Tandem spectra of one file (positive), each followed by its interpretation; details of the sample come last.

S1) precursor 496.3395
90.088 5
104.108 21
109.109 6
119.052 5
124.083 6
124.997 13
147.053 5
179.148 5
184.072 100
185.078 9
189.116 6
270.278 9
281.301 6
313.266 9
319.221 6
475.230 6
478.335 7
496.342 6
[M+H]+ of LPC 16:0, C24H50NO7P (rule-based lipid annotation). It comes off at 408 s.

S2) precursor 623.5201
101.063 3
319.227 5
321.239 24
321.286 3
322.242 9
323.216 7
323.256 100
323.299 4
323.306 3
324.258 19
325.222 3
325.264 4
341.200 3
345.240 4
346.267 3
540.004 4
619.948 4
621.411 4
Ion formula C36H72NaO6+; adduct and structure open. (p = 0.94). It comes off at 459 s.
Annotated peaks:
m/z 321.239 C18H34NaO3+
m/z 323.256 C18H36NaO3+

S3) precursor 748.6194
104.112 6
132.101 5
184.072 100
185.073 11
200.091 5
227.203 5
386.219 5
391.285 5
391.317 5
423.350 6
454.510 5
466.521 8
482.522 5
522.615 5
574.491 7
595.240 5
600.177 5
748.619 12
ether phosphatidylcholine; PC O-34:0; C42H86NO7P; [M+H]+. It comes off at 563 s.
Annotated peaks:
m/z 391.285 C24H39O4+
m/z 748.619 C42H87NO7P+ (precursor)

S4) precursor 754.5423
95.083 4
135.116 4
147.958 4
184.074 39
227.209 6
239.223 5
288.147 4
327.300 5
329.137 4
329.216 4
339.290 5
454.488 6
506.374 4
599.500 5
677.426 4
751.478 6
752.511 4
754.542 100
Fragments are those of a phosphatidylcholine. Mass fits PC 34:4, C42H76NO8P, as [M+H]+. It comes off at 595 s.
Annotated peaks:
m/z 135.116 C10H15+
m/z 184.074 C5H15NO4P+
m/z 329.137 C12H26O8P+
m/z 329.216 C24H27N+•
m/z 339.290 C21H39O3+
m/z 754.542 C42H77NO8P+ (precursor)

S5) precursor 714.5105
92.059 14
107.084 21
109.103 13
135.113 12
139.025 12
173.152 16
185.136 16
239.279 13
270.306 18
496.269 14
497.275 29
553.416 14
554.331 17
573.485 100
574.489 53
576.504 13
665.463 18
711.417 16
Fragments are those of a phosphatidylethanolamine. Mass fits PE 34:3, C39H72NO8P, as [M+H]+. It comes off at 731 s.

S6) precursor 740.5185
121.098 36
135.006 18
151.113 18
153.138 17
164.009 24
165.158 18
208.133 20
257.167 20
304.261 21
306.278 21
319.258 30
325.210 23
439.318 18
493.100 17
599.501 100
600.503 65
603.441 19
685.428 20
Fragments are those of a phosphatidylethanolamine. Mass fits PE 36:4, C41H74NO8P, as [M+H]+. It comes off at 738 s.
Annotated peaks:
m/z 151.113 C10H15O+
m/z 208.133 C12H18NO2+
m/z 439.318 C22H48O6P+

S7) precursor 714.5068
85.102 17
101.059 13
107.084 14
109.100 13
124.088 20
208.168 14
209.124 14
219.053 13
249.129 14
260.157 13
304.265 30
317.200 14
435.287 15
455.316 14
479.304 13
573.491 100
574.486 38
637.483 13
phosphatidylethanolamine; PE 34:3; C39H72NO8P; [M+H]+. It comes off at 754 s.
Annotated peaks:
m/z 101.059 C5H9O2+
m/z 219.053 C11H9NO4+•
m/z 249.129 C18H17O+
m/z 304.265 C20H34NO+
m/z 317.200 C19H27NO3+•
m/z 435.287 C22H44O6P+
m/z 455.316 C22H48O7P+
m/z 573.491 C37H65O4+
m/z 574.486 C36H64NO4+
m/z 637.483 C34H70O8P+ loss of C5H3N

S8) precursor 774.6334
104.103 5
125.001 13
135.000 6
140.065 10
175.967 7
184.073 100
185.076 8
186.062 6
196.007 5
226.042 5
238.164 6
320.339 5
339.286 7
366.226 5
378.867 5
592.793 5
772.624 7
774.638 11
Lipid: PC O-36:1 (C44H88NO7P, [M+H]+). It comes off at 795 s.
Annotated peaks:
m/z 184.073 C5H15NO4P+
m/z 774.638 C44H89NO7P+ (precursor)

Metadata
Species named by the depositors: Homo sapiens
Instrument: maXis
Material: fermented food
Food sample: FF13
Data set: CF Sputum vs. Food
Keywords: sputum
Repository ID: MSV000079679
